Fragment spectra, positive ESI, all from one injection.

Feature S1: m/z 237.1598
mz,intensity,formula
86.0966,3,C5H12N+
121.0664,4,
122.0240,3,C6H4NO2+
149.0586,7,
162.0656,3,
166.0858,7,C9H12NO2+ (loss of C4H9N)
175.1260,5,
192.0975,3,
220.1326,25,C13H18NO2+ (loss of NH3)
237.1601,100,C13H21N2O2+ precursor
Call: The ion is C13H21N2O2+. Elutes at 1.7 min.

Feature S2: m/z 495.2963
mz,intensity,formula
155.1183,4,C8H15N2O+
225.0914,9,C15H13O2+
253.0855,2,C16H13O3+
271.0963,2,
421.2110,3,C25H29N2O4+ (loss of C3H10N2)
452.2541,4,C26H34N3O4+ (loss of C2H5N)
466.2703,13,C27H36N3O4+ (loss of CH3N)
467.2744,3,
478.2706,4,C28H36N3O4+ (loss of NH3)
495.2961,100,C28H39N4O4+ precursor
Call: Likely formula C28H38N4O4 ([M+H]+, ion C28H39N4O4+). Elutes at 2.3 min.
Structure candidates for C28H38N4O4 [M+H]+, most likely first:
  O=C1CC2NCCCNCCCCN(CCCN1)C(=O)CCc1ccc(O)c(c1)Oc1ccc2cc1 (in silico) 8%
  O=C1CC2NCCCNCCCCN(CCCN1)C(=O)C(Cc1ccc(O)cc1)c1cc2ccc1O (in silico) 3%
  not listed 89%

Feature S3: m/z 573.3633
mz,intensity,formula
233.1538,11,C15H21O2+
251.1655,12,
269.1749,100,C15H25O4+
270.1778,15,
Call: The ion is C30H53O10+. Elutes at 2.3 min.

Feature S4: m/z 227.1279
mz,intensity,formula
85.0642,38,C5H9O+
131.0848,19,C10H11+ (loss of C2H8O4)
145.1015,8,C11H13+ (loss of CH6O4)
149.0961,28,C10H13O+ (loss of C2H6O3)
163.1129,9,
167.1069,22,C10H15O2+ (loss of C2H4O2)
191.1068,45,C12H15O2+ (loss of 2 H2O)
209.1173,84,C12H17O3+ (loss of H2O)
210.1198,8,
227.1279,100,C12H19O4+ precursor
Call: C12H18O4, [M+H]+: 12-hydroxyjasmonic acid or an isomer (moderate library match). O=C(O)CC1CCC(=O)C1CC=CCCO. Elutes at 2.5 min.

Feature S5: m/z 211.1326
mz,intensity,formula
123.0436,19,C7H7O2+ (loss of C5H12O)
133.1012,83,C10H13+ (loss of C2H6O3)
149.0599,19,C9H9O2+ (loss of C3H10O)
151.1130,25,
165.0937,19,
175.1138,36,
193.0866,43,
193.1222,100,C12H17O2+ (loss of H2O)
194.1255,18,
211.1334,98,C12H19O3+ precursor
Call: The ion is C12H19O3+. Elutes at 2.6 min.
Structure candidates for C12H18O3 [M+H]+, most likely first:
  Jasmonic acid, CCC=CCC1C(=O)CCC1CC(=O)O 25%
  Botryosphaerinone, CCC=CCC1CC(=O)CC1CC(=O)O 4%
  not listed 71%

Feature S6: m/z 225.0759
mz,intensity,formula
107.0852,11,C8H11+
109.1010,9,C8H13+
132.0215,11,
147.0450,25,
149.1339,10,
161.1313,11,
175.0345,10,
193.0476,9,
207.0655,100,C11H11O4+ (loss of H2O)
225.0749,14,C11H13O5+ precursor
Call: The ion is C11H13O5+. Elutes at 2.8 min.

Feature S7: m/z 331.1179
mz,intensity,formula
123.0440,15,C7H7O2+
149.0596,100,C9H9O2+
161.0609,17,
193.0505,10,
295.0946,18,
299.0937,32,
313.1061,59,C18H17O5+ (loss of H2O)
314.1122,13,
329.2237,13,
331.1184,47,C18H19O6+ precursor
Call: Likely formula C18H18O6 ([M+H]+, ion C18H19O6+). Elutes at 2.8 min.

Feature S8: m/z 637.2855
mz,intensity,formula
164.0703,32,C9H10NO2+
311.1401,84,C18H19N2O3+
337.1172,22,C19H17N2O4+
339.1359,26,C22H17N3O+•
452.2183,80,C25H30N3O5+
453.2195,26,
478.1982,43,C26H28N3O6+
593.2950,28,C32H41N4O7+ (loss of CO2)
619.2701,33,
637.2861,100,C33H41N4O9+ precursor
Call: Likely formula C33H40N4O9 ([M+H]+, ion C33H41N4O9+). Elutes at 3.0 min.
Structure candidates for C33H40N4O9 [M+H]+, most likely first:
  CC1=C(CCC(=O)O)C(=Cc2[nH]c(CC3NC(=O)C(C(O)CO)=C3C)c(C)c2CCC(=O)O)N=C1C=C1NC(=O)C(C)=C1CCO (in silico) 6%
  Cc1c(C=O)[nH]c(Cc2[nH]c3c(c2C)C(=O)C(C(=O)O)C3c2[nH]c(CC3NC(=O)C(CO)C3C)c(C)c2CCC(=O)O)c1CCO (in silico) 4%
  not listed 90%

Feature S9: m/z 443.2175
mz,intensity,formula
117.0333,8,C8H5O+
137.0586,12,C8H9O2+
145.0275,28,C9H5O2+
177.0555,100,C10H9O3+
178.0586,18,
250.1466,15,C17H18N2+•
267.1708,44,C14H23N2O3+
268.1744,13,
441.2490,12,
443.2189,71,C24H31N2O6+ precursor
Call: The ion is C24H31N2O6+. Likely class: Cinnamic acids and derivatives. Elutes at 3.6 min.

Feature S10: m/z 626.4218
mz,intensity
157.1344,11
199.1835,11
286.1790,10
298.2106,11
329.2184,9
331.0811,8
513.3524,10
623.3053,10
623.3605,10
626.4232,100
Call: No annotation. Elutes at 4.2 min.

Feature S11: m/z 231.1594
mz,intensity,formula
93.0698,5,C7H9+
111.0829,6,
149.1330,22,C11H17+ (loss of CH6O4)
167.1435,42,C11H19O+ (loss of CH2O2 + H2O)
185.1542,100,C11H21O2+ (loss of CH2O2)
186.1581,9,
213.1447,7,
231.1618,41,
Call: Likely formula C12H22O4 ([M+H]+, ion C12H23O4+). Elutes at 4.7 min.

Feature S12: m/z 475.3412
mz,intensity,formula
119.0864,16,C9H11+
121.1017,12,C9H13+
133.1004,18,C10H13+
145.1019,15,C11H13+
175.1479,16,C13H19+
177.1632,100,C13H21+
178.1678,19,
189.1646,28,
439.3207,18,C29H43O3+ (loss of 2 H2O)
457.3301,49,C29H45O4+ (loss of H2O)
Call: Likely formula C29H46O5 ([M+H]+, ion C29H47O5+). Elutes at 5.2 min.

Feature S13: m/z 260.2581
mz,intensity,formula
81.0723,10,
125.0594,8,
130.0842,9,
161.1061,11,
176.1391,9,
207.9512,9,
212.2364,35,C14H30N+ (loss of CH4O2)
242.2477,100,C15H32NO+ (loss of H2O)
245.1781,11,
260.2583,82,C15H34NO2+ precursor
Call: The ion is C15H34NO2+. Elutes at 5.7 min.

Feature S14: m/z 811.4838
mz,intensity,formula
95.0844,13,
127.0387,33,C6H7O3+
187.0614,45,
203.1791,14,C15H23+
205.0706,100,C8H13O6+
285.2291,12,
337.1163,14,
421.3460,13,C30H45O+
439.3548,29,C30H47O2+
457.3666,54,C30H49O3+
Call: The ion is C43H71O14+. Elutes at 6.0 min.

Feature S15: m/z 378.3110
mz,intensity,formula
305.2954,38,C20H37N2+ (loss of C2H3NO2)
306.2986,9,
332.3061,19,C21H38N3+ (loss of CH2O2)
333.3101,4,
334.3206,10,C21H40N3+ (loss of CO2)
358.2839,6,
376.2930,3,
378.3116,100,C22H40N3O2+ precursor
Call: Likely formula C22H39N3O2 ([M+H]+, ion C22H40N3O2+). Likely class: Carboxylic acids and derivatives. Elutes at 6.1 min.
Structure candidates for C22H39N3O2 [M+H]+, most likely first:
  CCCCCCCCCCCCCCCC1NC(C(=O)O)Cc2[nH]cnc21 (in silico) 19%
  not listed 81%

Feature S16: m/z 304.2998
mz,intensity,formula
91.0545,12,C7H7+
147.1163,3,C11H15+
184.0752,3,
212.2375,28,C14H30N+ (loss of C7H8)
213.2399,2,
284.2945,15,
285.2935,4,
294.1243,2,
302.3047,16,
304.3005,100,C21H38N+ precursor
Call: [M]+ of C21H38N: Benzododecinium, CCCCCCCCCCCC[N+](C)(C)Cc1ccccc1, or an isomer much like it. Likely class: Benzene and substituted derivatives. Elutes at 7.3 min.
Structure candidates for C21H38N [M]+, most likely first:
  Benzododecinium, CCCCCCCCCCCC[N+](C)(C)Cc1ccccc1 94%
  not listed 6%

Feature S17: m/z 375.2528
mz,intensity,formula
95.0600,16,
149.0956,37,C10H13O+
151.0749,100,C9H11O2+
152.0773,11,
191.1144,8,
205.1292,7,
355.3406,7,
357.2451,11,
373.3281,9,
375.2538,11,C23H35O4+ precursor
Call: The ion is C23H35O4+. Elutes at 7.8 min.

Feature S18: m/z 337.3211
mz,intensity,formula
123.0910,29,C7H11N2+
124.0962,7,
303.6934,11,
306.1992,12,
315.1979,6,
315.7106,5,
319.3101,52,C21H39N2+ (loss of H2O)
320.3225,7,
321.3198,7,
337.3213,100,C21H41N2O+ precursor
Call: The ion is C21H41N2O+. Elutes at 7.9 min.

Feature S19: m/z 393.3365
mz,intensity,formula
123.0438,83,C7H7O2+
124.0472,6,
375.2654,6,
375.3240,100,C25H43O2+ (loss of H2O)
376.3287,25,
377.3378,5,
Call: Likely formula C25H44O3 ([M+H]+, ion C25H45O3+). Elutes at 9.6 min.

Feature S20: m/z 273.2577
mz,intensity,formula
81.0701,24,C6H9+
119.0822,11,
121.1025,10,
123.1176,23,C9H15+
135.1150,13,
149.1311,16,
161.1327,30,C12H17+
163.1478,48,C12H19+
217.1958,25,C16H25+ (loss of C4H8)
273.2569,100,C20H33+ precursor
Call: The ion is C20H33+. Elutes at 10.0 min.

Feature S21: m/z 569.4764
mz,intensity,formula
217.1957,22,C16H25+
235.2059,25,C16H27O+
253.2163,89,C16H29O2+
263.2371,22,C18H31O+
271.2263,100,C16H31O3+
281.2473,89,C18H33O2+
282.2508,16,
299.2587,63,C18H35O3+
300.2624,17,
569.4780,26,C34H65O6+ precursor
Call: Tentative composition C34H65O6+. Elutes at 10.1 min.

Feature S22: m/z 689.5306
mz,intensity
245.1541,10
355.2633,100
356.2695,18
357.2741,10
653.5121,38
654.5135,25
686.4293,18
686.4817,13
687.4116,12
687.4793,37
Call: No annotation. Elutes at 10.9 min.

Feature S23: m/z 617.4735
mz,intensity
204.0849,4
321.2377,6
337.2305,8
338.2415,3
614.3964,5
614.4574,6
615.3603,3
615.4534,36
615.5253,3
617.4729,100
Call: No confident match or formula. Elutes at 11.0 min.

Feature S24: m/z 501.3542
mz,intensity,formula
148.0129,11,C6H5NaO3+•
149.0174,1,
166.0241,2,
203.0682,1,C10H12NaO3+
414.3084,1,
415.3169,1,C25H44NaO3+ (loss of C4H6O2)
498.3515,1,
499.3432,1,
499.3860,1,
501.3547,100,C29H50NaO5+ precursor
Call: The ion is C29H50NaO5+. This ion alone may not settle the call. Elutes at 11.8 min.

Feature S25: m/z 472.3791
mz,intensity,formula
131.0499,9,C9H7O+
161.0987,13,
188.1060,48,C12H14NO+
216.1389,64,C14H18NO+
234.1495,100,C14H20NO2+
300.2631,10,
449.7990,13,
457.3489,10,
470.1516,10,
472.3771,87,C30H50NO3+ precursor
Call: The ion is C30H50NO3+. Elutes at 13.0 min.

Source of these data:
Species: Mus musculus
Acquired on: maXis
Preparation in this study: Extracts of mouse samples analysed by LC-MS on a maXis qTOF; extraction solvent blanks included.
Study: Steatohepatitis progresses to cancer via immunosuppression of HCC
Tags: HCC, NAFLD, NASH
